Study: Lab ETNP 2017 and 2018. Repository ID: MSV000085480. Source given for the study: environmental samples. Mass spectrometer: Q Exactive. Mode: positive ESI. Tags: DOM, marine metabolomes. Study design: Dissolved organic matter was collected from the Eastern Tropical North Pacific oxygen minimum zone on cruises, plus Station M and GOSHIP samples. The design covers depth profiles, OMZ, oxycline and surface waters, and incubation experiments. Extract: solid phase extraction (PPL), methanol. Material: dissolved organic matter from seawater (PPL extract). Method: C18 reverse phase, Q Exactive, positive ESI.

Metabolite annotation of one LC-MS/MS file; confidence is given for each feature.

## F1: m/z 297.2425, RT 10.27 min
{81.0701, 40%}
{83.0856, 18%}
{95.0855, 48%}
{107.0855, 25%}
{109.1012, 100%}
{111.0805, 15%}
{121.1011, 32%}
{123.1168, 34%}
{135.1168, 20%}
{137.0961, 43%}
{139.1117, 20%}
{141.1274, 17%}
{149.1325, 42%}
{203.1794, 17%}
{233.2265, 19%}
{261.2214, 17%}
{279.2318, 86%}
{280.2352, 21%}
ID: The ion is C18H33O3+.
Peak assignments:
  m/z 81.0701 C6H9+
  m/z 83.0856 C6H11+
  m/z 95.0855 C7H11+
  m/z 107.0855 C8H11+
  m/z 109.1012 C8H13+
  m/z 111.0805 C7H11O+
  m/z 121.1011 C9H13+
  m/z 123.1168 C9H15+
  m/z 135.1168 C10H15+
  m/z 137.0961 C9H13O+
  m/z 139.1117 C9H15O+
  m/z 141.1274 C9H17O+
  m/z 149.1325 C11H17+
  m/z 203.1794 C15H23+
  m/z 233.2265 C17H29+
  m/z 261.2214 C18H29O+
  m/z 279.2318 C18H31O2+

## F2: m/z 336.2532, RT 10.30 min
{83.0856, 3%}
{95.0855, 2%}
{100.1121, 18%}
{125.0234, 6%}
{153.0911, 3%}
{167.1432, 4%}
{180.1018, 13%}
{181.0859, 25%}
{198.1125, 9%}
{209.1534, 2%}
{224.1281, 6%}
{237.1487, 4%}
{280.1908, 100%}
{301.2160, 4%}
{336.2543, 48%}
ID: The ion is C20H34NO3+.
Peak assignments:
  m/z 100.1121 C6H14N+
  m/z 125.0234 C6H5O3+
  m/z 180.1018 C10H14NO2+
  m/z 181.0859 C10H13O3+
  m/z 198.1125 C10H16NO3+
  m/z 224.1281 C12H18NO3+
  m/z 237.1487 C14H21O3+
  m/z 280.1908 C16H26NO3+
  m/z 301.2160 C20H29O2+
  m/z 336.2543 C20H34NO3+ precursor

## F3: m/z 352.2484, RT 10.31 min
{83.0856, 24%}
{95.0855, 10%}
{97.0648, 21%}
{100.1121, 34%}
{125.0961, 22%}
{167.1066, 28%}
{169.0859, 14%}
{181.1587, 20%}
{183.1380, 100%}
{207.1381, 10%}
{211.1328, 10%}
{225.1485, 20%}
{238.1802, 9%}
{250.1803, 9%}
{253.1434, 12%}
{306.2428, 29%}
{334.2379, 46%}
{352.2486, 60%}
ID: The ion is C20H34NO4+.
Peak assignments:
  m/z 83.0856 C6H11+
  m/z 95.0855 C7H11+
  m/z 97.0648 C6H9O+
  m/z 100.1121 C6H14N+
  m/z 125.0961 C8H13O+
  m/z 167.1066 C10H15O2+
  m/z 169.0859 C9H13O3+
  m/z 181.1587 C12H21O+
  m/z 183.1380 C11H19O2+
  m/z 207.1381 C13H19O2+
  m/z 211.1328 C12H19O3+
  m/z 225.1485 C13H21O3+
  m/z 238.1802 C14H24NO2+
  m/z 250.1803 C15H24NO2+
  m/z 253.1434 C14H21O4+
  m/z 306.2428 C19H32NO2+
  m/z 334.2379 C20H32NO3+
  m/z 352.2486 C20H34NO4+ precursor

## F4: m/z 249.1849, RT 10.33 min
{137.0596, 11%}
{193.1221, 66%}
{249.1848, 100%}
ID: The ion is C16H25O2+.
Peak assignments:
  m/z 137.0596 C8H9O2+
  m/z 193.1221 C12H17O2+
  m/z 249.1848 C16H25O2+ precursor

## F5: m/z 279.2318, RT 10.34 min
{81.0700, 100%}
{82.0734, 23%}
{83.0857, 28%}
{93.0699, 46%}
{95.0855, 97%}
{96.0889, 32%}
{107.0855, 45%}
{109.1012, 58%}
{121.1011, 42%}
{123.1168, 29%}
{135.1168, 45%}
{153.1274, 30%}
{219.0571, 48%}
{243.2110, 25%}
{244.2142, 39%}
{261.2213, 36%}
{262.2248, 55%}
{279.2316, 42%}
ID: The ion is C18H31O2+. Co-elutes with F1, which gives this ion as a fragment: possibly formed in the source.
Peak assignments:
  m/z 81.0700 C6H9+
  m/z 83.0857 C6H11+
  m/z 93.0699 C7H9+
  m/z 95.0855 C7H11+
  m/z 107.0855 C8H11+
  m/z 109.1012 C8H13+
  m/z 121.1011 C9H13+
  m/z 123.1168 C9H15+
  m/z 135.1168 C10H15+
  m/z 153.1274 C10H17O+
  m/z 243.2110 C18H27+
  m/z 261.2213 C18H29O+
  m/z 279.2316 C18H31O2+ precursor

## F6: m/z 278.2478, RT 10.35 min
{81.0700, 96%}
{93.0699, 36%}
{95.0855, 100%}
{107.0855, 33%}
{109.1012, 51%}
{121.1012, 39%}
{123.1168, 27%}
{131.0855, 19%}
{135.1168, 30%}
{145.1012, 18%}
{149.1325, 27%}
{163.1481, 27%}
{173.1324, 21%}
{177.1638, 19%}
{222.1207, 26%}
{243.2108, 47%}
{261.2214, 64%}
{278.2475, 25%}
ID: The ion is C18H32NO+.
Peak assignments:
  m/z 81.0700 C6H9+
  m/z 93.0699 C7H9+
  m/z 95.0855 C7H11+
  m/z 107.0855 C8H11+
  m/z 109.1012 C8H13+
  m/z 121.1012 C9H13+
  m/z 123.1168 C9H15+
  m/z 131.0855 C10H11+
  m/z 135.1168 C10H15+
  m/z 145.1012 C11H13+
  m/z 149.1325 C11H17+
  m/z 163.1481 C12H19+
  m/z 177.1638 C13H21+
  m/z 243.2108 C18H27+
  m/z 261.2214 C18H29O+
  m/z 278.2475 C18H32NO+ precursor

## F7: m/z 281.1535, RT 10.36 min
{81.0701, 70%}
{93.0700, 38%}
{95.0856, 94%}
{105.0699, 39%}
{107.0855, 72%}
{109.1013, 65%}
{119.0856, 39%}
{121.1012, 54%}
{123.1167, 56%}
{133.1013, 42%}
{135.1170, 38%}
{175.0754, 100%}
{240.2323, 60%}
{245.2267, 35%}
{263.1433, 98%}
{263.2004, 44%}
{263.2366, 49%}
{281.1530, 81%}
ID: Tentative composition C19H21O2+.
Peak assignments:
  m/z 81.0701 C6H9+
  m/z 93.0700 C7H9+
  m/z 95.0856 C7H11+
  m/z 105.0699 C8H9+
  m/z 107.0855 C8H11+
  m/z 109.1013 C8H13+
  m/z 119.0856 C9H11+
  m/z 121.1012 C9H13+
  m/z 123.1167 C9H15+
  m/z 133.1013 C10H13+
  m/z 135.1170 C10H15+
  m/z 175.0754 C11H11O2+
  m/z 263.1433 C19H19O+
  m/z 281.1530 C19H21O2+ precursor

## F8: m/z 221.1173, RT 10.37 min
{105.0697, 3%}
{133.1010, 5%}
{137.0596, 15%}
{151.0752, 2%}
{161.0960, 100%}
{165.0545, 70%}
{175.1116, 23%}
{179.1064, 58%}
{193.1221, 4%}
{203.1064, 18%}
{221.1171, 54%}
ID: The ion is C13H17O3+.
Peak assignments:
  m/z 133.1010 C10H13+
  m/z 137.0596 C8H9O2+
  m/z 161.0960 C11H13O+
  m/z 165.0545 C9H9O3+
  m/z 175.1116 C12H15O+
  m/z 179.1064 C11H15O2+
  m/z 193.1221 C12H17O2+
  m/z 203.1064 C13H15O2+
  m/z 221.1171 C13H17O3+ precursor

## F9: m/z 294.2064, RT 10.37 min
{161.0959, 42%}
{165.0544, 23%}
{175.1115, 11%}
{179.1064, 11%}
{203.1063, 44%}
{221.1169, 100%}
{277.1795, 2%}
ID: The ion is C17H28NO3+. Likely class: Benzene and substituted derivatives.
Peak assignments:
  m/z 161.0959 C11H13O+
  m/z 165.0544 C9H9O3+
  m/z 175.1115 C12H15O+
  m/z 179.1064 C11H15O2+
  m/z 221.1169 C13H17O3+

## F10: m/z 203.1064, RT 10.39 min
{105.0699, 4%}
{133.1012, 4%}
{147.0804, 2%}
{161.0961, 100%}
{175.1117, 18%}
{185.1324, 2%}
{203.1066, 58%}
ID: The ion is C13H15O2+.
Peak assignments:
  m/z 105.0699 C8H9+
  m/z 133.1012 C10H13+
  m/z 161.0961 C11H13O+
  m/z 175.1117 C12H15O+
  m/z 203.1066 C13H15O2+ precursor

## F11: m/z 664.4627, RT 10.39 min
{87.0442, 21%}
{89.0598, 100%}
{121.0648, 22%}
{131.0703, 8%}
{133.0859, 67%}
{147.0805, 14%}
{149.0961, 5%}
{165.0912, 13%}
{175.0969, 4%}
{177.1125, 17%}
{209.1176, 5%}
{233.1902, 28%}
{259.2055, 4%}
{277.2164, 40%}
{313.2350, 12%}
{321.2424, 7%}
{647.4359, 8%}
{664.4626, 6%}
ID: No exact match. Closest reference: Nonoxynol-9, CCCCCCCCCc1ccc(OCCOCCOCCOCCOCCOCCOCCOCCOCCO)cc1 ([M+NH4]+ 634.4525), shifted by +30.0106 (+CH2O). That gives C34H62O11 ([M+NH4]+). The scaffold is a hypothesis.
Peak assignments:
  m/z 87.0442 C4H7O2+
  m/z 89.0598 C4H9O2+
  m/z 121.0648 C8H9O+
  m/z 131.0703 C6H11O3+
  m/z 133.0859 C6H13O3+
  m/z 147.0805 C10H11O+
  m/z 149.0961 C10H13O+
  m/z 165.0912 C10H13O2+
  m/z 175.0969 C8H15O4+
  m/z 177.1125 C8H17O4+
  m/z 209.1176 C12H17O3+
  m/z 277.2164 C18H29O2+
  m/z 321.2424 C20H33O3+
  m/z 647.4359 C34H63O11+
  m/z 664.4626 C34H66NO11+ precursor

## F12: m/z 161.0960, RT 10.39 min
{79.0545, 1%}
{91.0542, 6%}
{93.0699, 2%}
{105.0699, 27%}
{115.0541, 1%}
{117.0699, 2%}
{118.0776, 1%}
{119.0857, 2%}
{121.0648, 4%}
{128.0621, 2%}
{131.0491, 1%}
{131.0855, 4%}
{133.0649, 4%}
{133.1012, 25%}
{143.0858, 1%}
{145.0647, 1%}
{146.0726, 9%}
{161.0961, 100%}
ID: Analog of 4-Phenyl-3-buten-2-one (CC(=O)C=Cc1ccccc1); mass difference +14.0157, +CH2. Ion C11H13O+, neutral C11H12O. Reads as one more CH2 (methylated form or homolog). Treat the relationship as a lead only. May be an in-source fragment of F8.
Peak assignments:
  m/z 79.0545 C6H7+
  m/z 91.0542 C7H7+
  m/z 93.0699 C7H9+
  m/z 105.0699 C8H9+
  m/z 115.0541 C9H7+
  m/z 117.0699 C9H9+
  m/z 119.0857 C9H11+
  m/z 121.0648 C8H9O+
  m/z 131.0491 C9H7O+
  m/z 131.0855 C10H11+
  m/z 133.1012 C10H13+
  m/z 143.0858 C11H11+
  m/z 145.0647 C10H9O+
  m/z 146.0726 C10H10O+•
  m/z 161.0961 C11H13O+ precursor

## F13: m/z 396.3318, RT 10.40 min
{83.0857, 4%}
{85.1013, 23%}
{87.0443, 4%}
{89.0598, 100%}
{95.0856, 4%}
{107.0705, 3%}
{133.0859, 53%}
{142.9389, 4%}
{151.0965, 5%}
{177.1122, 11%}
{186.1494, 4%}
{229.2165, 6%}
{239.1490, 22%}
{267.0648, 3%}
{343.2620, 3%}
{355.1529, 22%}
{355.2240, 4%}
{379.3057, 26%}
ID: C20H46NO6+; most likely C20H42O6 as [M+NH4]+. No structure assigned. Likely class: Organooxygen compounds.
Chance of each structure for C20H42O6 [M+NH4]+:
  2-[2-[2-[2-(2-decoxyethoxy)ethoxy]ethoxy]ethoxy]ethanol, CCCCCCCCCCOCCOCCOCCOCCOCCO: 52%
  CCCCC(C)CCCCOCCOCCOCCOCCOCCO: 6%
  CCCCCCC(C)CCOCCOCCOCCOCCOCCO: 5%
  CC(C)CCCCCCCOCCOCCOCCOCCOCCO: 4%
  CCCCCC(C)CCCOCCOCCOCCOCCOCCO: 4%
  other: 29%
Peak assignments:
  m/z 85.1013 C6H13+
  m/z 89.0598 C4H9O2+
  m/z 133.0859 C6H13O3+
  m/z 151.0965 C6H15O4+
  m/z 177.1122 C8H17O4+
  m/z 186.1494 C10H20NO2+
  m/z 239.1490 C10H23O6+
  m/z 379.3057 C20H43O6+

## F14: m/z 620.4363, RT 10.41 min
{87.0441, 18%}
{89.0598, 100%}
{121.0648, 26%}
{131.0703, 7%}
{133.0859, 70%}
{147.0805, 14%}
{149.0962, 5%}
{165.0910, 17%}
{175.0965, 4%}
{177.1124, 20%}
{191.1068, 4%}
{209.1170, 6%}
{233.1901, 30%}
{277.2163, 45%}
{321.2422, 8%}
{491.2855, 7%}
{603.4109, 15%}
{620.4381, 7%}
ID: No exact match. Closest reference: Nonoxynol-9, CCCCCCCCCc1ccc(OCCOCCOCCOCCOCCOCCOCCOCCOCCO)cc1 ([M+NH4]+ 634.4525), shifted by -14.0157 (-CH2). Likely C32H58O10, observed as [M+NH4]+. Most simply one CH2 fewer (demethylated form or lower homolog), position undetermined. The formula is firmer than the structure.
Peak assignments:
  m/z 87.0441 C4H7O2+
  m/z 89.0598 C4H9O2+
  m/z 121.0648 C8H9O+
  m/z 131.0703 C6H11O3+
  m/z 133.0859 C6H13O3+
  m/z 147.0805 C10H11O+
  m/z 149.0962 C10H13O+
  m/z 165.0910 C10H13O2+
  m/z 175.0965 C8H15O4+
  m/z 177.1124 C8H17O4+
  m/z 191.1068 C12H15O2+
  m/z 209.1170 C12H17O3+
  m/z 233.1901 C16H25O+
  m/z 277.2163 C18H29O2+
  m/z 321.2422 C20H33O3+
  m/z 491.2855 C24H43O10+
  m/z 603.4109 C32H59O10+
  m/z 620.4381 C32H62NO10+ precursor

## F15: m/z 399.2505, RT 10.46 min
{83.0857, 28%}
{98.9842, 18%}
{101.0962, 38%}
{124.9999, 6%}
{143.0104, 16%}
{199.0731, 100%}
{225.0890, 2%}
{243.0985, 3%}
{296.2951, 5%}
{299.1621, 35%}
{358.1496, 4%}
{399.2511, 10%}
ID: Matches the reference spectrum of Tri(butoxyethyl)phosphate. Formula C18H39O7P, ion [M+H]+, structure CCCCOCCOP(=O)(OCCOCCCC)OCCOCCCC. Class: Organic acids and derivatives / Organic phosphoric acids and derivatives.
Peak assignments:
  m/z 83.0857 C6H11+
  m/z 98.9842 H4O4P+
  m/z 101.0962 C6H13O+ (piece *CCOCCCC)
  m/z 124.9999 C2H6O4P+
  m/z 143.0104 C2H8O5P+
  m/z 199.0731 C6H16O5P+
  m/z 225.0890 C8H18O5P+
  m/z 243.0985 C8H20O6P+
  m/z 299.1621 C12H28O6P+ (piece *OP(=O)(OCCOCCCC)OCCOCCCC)
  m/z 399.2511 C18H40O7P+ precursor

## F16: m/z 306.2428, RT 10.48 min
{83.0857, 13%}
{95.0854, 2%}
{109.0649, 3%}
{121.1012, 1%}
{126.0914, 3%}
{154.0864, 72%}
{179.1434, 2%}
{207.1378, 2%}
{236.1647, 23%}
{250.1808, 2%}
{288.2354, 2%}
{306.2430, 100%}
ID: The ion is C19H32NO2+.
Peak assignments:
  m/z 83.0857 C6H11+
  m/z 154.0864 C8H12NO2+
  m/z 236.1647 C14H22NO2+
  m/z 306.2430 C19H32NO2+ precursor

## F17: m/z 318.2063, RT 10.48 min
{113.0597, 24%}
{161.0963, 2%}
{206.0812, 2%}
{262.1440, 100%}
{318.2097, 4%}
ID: The ion is C19H28NO3+.
Peak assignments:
  m/z 113.0597 C6H9O2+
  m/z 262.1440 C15H20NO3+
  m/z 318.2097 C19H28NO3+ precursor

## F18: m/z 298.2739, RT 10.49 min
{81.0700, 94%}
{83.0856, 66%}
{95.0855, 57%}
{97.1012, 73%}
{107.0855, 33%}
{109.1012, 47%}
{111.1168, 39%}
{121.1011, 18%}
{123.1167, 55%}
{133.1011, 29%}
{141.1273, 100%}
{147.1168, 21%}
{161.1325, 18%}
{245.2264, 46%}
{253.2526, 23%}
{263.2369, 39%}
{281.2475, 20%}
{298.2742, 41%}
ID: The ion is C18H36NO2+. Likely class: Fatty Acyls.
Peak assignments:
  m/z 81.0700 C6H9+
  m/z 83.0856 C6H11+
  m/z 95.0855 C7H11+
  m/z 97.1012 C7H13+
  m/z 107.0855 C8H11+
  m/z 109.1012 C8H13+
  m/z 111.1168 C8H15+
  m/z 121.1011 C9H13+
  m/z 123.1167 C9H15+
  m/z 133.1011 C10H13+
  m/z 141.1273 C9H17O+
  m/z 147.1168 C11H15+
  m/z 161.1325 C12H17+
  m/z 245.2264 C18H29+
  m/z 253.2526 C17H33O+
  m/z 263.2369 C18H31O+
  m/z 281.2475 C18H33O2+
  m/z 298.2742 C18H36NO2+ precursor

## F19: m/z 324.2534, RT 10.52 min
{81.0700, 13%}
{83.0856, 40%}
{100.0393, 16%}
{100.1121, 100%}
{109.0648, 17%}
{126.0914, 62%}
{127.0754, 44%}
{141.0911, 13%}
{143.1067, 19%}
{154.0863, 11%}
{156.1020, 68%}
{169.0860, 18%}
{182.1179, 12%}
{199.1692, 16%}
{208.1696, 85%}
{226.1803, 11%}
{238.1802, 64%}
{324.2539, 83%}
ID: C19H34NO3+; most likely C19H33NO3 as [M+H]+. No structure assigned.
Peak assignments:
  m/z 81.0700 C6H9+
  m/z 83.0856 C6H11+
  m/z 100.0393 C4H6NO2+
  m/z 100.1121 C6H14N+
  m/z 109.0648 C7H9O+
  m/z 126.0914 C7H12NO+
  m/z 127.0754 C7H11O2+
  m/z 141.0911 C8H13O2+
  m/z 143.1067 C8H15O2+
  m/z 154.0863 C8H12NO2+
  m/z 156.1020 C8H14NO2+
  m/z 169.0860 C9H13O3+
  m/z 182.1179 C10H16NO2+
  m/z 199.1692 C12H23O2+
  m/z 208.1696 C13H22NO+
  m/z 226.1803 C13H24NO2+
  m/z 238.1802 C14H24NO2+
  m/z 324.2539 C19H34NO3+ precursor

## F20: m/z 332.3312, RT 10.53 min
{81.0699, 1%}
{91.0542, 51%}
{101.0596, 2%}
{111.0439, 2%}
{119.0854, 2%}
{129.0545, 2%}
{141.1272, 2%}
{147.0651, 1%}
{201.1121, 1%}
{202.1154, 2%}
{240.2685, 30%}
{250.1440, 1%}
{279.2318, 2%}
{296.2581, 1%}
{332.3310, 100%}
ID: [M]+ of C23H42N: Benzyl-dimethyl-tetradecylammonium, CCCCCCCCCCCCCC[N+](C)(C)Cc1ccccc1, or an isomer much like it. Likely class: Benzene and substituted derivatives.
Chance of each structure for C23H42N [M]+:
  Benzyl-dimethyl-tetradecylammonium, CCCCCCCCCCCCCC[N+](C)(C)Cc1ccccc1: 95%
  other: 5%
Peak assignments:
  m/z 91.0542 C7H7+
  m/z 240.2685 C16H34N+
  m/z 332.3310 C23H42N+ precursor

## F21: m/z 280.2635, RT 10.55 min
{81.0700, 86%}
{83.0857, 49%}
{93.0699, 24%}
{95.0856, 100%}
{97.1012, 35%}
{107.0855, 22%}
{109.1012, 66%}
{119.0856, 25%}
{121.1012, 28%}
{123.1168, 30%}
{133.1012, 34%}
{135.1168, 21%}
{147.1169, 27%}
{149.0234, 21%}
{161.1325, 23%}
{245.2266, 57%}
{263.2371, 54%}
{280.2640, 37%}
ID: The ion is C18H34NO+. Likely class: Fatty Acyls.
Peak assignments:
  m/z 81.0700 C6H9+
  m/z 83.0857 C6H11+
  m/z 93.0699 C7H9+
  m/z 95.0856 C7H11+
  m/z 97.1012 C7H13+
  m/z 107.0855 C8H11+
  m/z 109.1012 C8H13+
  m/z 119.0856 C9H11+
  m/z 121.1012 C9H13+
  m/z 123.1168 C9H15+
  m/z 133.1012 C10H13+
  m/z 135.1168 C10H15+
  m/z 147.1169 C11H15+
  m/z 245.2266 C18H29+
  m/z 263.2371 C18H31O+
  m/z 280.2640 C18H34NO+ precursor

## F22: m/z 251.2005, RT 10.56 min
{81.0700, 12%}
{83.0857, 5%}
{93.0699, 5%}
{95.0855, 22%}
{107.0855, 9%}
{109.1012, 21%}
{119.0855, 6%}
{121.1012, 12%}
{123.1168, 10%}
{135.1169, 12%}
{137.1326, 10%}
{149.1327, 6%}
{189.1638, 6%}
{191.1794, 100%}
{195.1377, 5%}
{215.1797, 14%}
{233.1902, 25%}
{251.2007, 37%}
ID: C16H27O2+; most likely C16H26O2 as [M+H]+. No structure assigned.
Chance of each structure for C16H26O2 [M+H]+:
  Sclareolide, CC1(C)CCCC2(C)C1CCC1(C)OC(=O)CC12: 23%
  other: 77%
Peak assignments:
  m/z 81.0700 C6H9+
  m/z 83.0857 C6H11+
  m/z 93.0699 C7H9+
  m/z 95.0855 C7H11+
  m/z 107.0855 C8H11+
  m/z 109.1012 C8H13+
  m/z 119.0855 C9H11+
  m/z 121.1012 C9H13+
  m/z 123.1168 C9H15+
  m/z 135.1169 C10H15+
  m/z 137.1326 C10H17+
  m/z 149.1327 C11H17+
  m/z 189.1638 C14H21+
  m/z 191.1794 C14H23+
  m/z 195.1377 C12H19O2+
  m/z 215.1797 C16H23+
  m/z 233.1902 C16H25O+
  m/z 251.2007 C16H27O2+ precursor

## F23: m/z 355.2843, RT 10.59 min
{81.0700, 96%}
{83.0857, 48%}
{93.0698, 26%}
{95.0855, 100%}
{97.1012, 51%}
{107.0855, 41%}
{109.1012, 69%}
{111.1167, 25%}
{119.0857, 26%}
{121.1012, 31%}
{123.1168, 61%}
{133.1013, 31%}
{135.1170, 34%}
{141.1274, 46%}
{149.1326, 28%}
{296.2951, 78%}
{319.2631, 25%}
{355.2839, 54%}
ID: The ion is C21H39O4+.
Peak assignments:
  m/z 81.0700 C6H9+
  m/z 83.0857 C6H11+
  m/z 93.0698 C7H9+
  m/z 95.0855 C7H11+
  m/z 97.1012 C7H13+
  m/z 107.0855 C8H11+
  m/z 109.1012 C8H13+
  m/z 111.1167 C8H15+
  m/z 119.0857 C9H11+
  m/z 121.1012 C9H13+
  m/z 123.1168 C9H15+
  m/z 133.1013 C10H13+
  m/z 135.1170 C10H15+
  m/z 141.1274 C9H17O+
  m/z 149.1326 C11H17+
  m/z 319.2631 C21H35O2+
  m/z 355.2839 C21H39O4+ precursor

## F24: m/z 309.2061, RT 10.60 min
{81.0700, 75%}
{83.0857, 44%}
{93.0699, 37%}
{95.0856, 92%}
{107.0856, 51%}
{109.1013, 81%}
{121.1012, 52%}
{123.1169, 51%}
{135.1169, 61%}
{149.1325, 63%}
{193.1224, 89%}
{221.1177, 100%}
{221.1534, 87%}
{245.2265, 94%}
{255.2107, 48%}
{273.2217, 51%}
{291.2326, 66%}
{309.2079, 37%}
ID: The ion is C18H29O4+.
Peak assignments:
  m/z 81.0700 C6H9+
  m/z 83.0857 C6H11+
  m/z 93.0699 C7H9+
  m/z 95.0856 C7H11+
  m/z 107.0856 C8H11+
  m/z 109.1013 C8H13+
  m/z 121.1012 C9H13+
  m/z 123.1169 C9H15+
  m/z 135.1169 C10H15+
  m/z 149.1325 C11H17+
  m/z 193.1224 C12H17O2+
  m/z 221.1177 C13H17O3+
  m/z 221.1534 C14H21O2+
  m/z 309.2079 C18H29O4+ precursor

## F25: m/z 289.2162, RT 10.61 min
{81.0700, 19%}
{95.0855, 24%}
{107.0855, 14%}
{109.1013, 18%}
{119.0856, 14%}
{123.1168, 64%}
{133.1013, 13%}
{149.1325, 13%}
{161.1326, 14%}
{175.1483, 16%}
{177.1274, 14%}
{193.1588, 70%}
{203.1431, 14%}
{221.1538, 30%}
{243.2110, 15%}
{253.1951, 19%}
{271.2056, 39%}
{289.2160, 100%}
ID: The ion is C19H29O2+.
Peak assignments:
  m/z 81.0700 C6H9+
  m/z 95.0855 C7H11+
  m/z 107.0855 C8H11+
  m/z 109.1013 C8H13+
  m/z 119.0856 C9H11+
  m/z 123.1168 C9H15+
  m/z 133.1013 C10H13+
  m/z 149.1325 C11H17+
  m/z 161.1326 C12H17+
  m/z 175.1483 C13H19+
  m/z 177.1274 C12H17O+
  m/z 193.1588 C13H21O+
  m/z 203.1431 C14H19O+
  m/z 221.1538 C14H21O2+
  m/z 243.2110 C18H27+
  m/z 253.1951 C19H25+
  m/z 271.2056 C19H27O+
  m/z 289.2160 C19H29O2+ precursor

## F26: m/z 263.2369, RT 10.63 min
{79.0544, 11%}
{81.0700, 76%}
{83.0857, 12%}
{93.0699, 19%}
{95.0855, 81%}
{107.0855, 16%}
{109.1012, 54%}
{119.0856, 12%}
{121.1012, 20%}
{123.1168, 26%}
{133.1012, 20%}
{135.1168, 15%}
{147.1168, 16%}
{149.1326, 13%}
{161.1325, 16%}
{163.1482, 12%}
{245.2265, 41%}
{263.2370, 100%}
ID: The ion is C18H31O+. Likely class: Fatty Acyls.
Peak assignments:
  m/z 79.0544 C6H7+
  m/z 81.0700 C6H9+
  m/z 83.0857 C6H11+
  m/z 93.0699 C7H9+
  m/z 95.0855 C7H11+
  m/z 107.0855 C8H11+
  m/z 109.1012 C8H13+
  m/z 119.0856 C9H11+
  m/z 121.1012 C9H13+
  m/z 123.1168 C9H15+
  m/z 133.1012 C10H13+
  m/z 135.1168 C10H15+
  m/z 147.1168 C11H15+
  m/z 149.1326 C11H17+
  m/z 161.1325 C12H17+
  m/z 163.1482 C12H19+
  m/z 245.2265 C18H29+
  m/z 263.2370 C18H31O+ precursor

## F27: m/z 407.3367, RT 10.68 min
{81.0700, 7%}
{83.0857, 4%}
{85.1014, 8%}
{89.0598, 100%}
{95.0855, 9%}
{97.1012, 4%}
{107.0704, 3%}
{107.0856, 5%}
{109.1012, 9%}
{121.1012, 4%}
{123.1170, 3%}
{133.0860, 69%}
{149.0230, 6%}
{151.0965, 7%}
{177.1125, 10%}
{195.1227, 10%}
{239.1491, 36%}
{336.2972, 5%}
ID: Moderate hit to Laureth-5, CCCCCCCCCCCCOCCOCCOCCOCCOCCO; C22H46O6 as [M+H]+. The formula is firmer than the structure. Chain, branch and double-bond positions are not determined. (Organic oxygen compounds > Organooxygen compounds).
Peak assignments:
  m/z 85.1014 C6H13+
  m/z 97.1012 C7H13+
  m/z 151.0965 C6H15O4+
  m/z 195.1227 C8H19O5+
  m/z 239.1491 C10H23O6+

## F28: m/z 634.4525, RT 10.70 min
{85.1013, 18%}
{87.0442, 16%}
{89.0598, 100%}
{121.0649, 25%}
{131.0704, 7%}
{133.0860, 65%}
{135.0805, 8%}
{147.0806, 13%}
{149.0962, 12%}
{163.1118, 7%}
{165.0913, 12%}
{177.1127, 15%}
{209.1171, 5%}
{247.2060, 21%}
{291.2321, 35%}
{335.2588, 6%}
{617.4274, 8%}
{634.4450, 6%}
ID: Nonoxynol-9, C33H60O10, [M+NH4]+, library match (level 2). SMILES CCCCCCCCCc1ccc(OCCOCCOCCOCCOCCOCCOCCOCCOCCO)cc1. Class: Benzenoids / Phenol ethers.
Peak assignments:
  m/z 85.1013 C6H13+ (piece *CCCCCC)
  m/z 87.0442 C4H7O2+
  m/z 89.0598 C4H9O2+ (piece *CCOCCO)
  m/z 121.0649 C8H9O+
  m/z 131.0704 C6H11O3+
  m/z 133.0860 C6H13O3+ (piece *CCOCCOCCO)
  m/z 135.0805 C9H11O+
  m/z 147.0806 C10H11O+
  m/z 149.0962 C10H13O+
  m/z 163.1118 C11H15O+
  m/z 165.0913 C10H13O2+
  m/z 177.1127 C8H17O4+ (piece *CCOCCOCCOCCO)
  m/z 209.1171 C12H17O3+
  m/z 247.2060 C17H27O+ (piece *CCOc1ccc(CCCCCCCCC)cc1)
  m/z 291.2321 C19H31O2+ (piece *CCOCCOc1ccc(CCCCCCCCC)cc1)
  m/z 335.2588 C21H35O3+ (piece *CCOCCOCCOc1ccc(CCCCCCCCC)cc1)
  m/z 617.4274 C33H61O10+

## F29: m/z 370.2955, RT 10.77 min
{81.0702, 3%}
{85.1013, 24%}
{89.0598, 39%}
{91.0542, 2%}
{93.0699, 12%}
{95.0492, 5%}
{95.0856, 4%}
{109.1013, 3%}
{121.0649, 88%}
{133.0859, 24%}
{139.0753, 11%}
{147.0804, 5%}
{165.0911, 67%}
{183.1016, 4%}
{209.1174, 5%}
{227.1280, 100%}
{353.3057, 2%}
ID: C21H40NO4+; most likely C21H36O4 as [M+NH4]+. No structure assigned. Likely class: Phenol ethers.
Chance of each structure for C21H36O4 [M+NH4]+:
  CCCCCCC(C)(C)c1ccc(OCCOCCOCCO)cc1: 29%
  other: 71%
Peak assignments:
  m/z 85.1013 C6H13+
  m/z 93.0699 C7H9+
  m/z 95.0492 C6H7O+
  m/z 121.0649 C8H9O+
  m/z 139.0753 C8H11O2+
  m/z 147.0804 C10H11O+
  m/z 165.0911 C10H13O2+
  m/z 227.1280 C12H19O4+
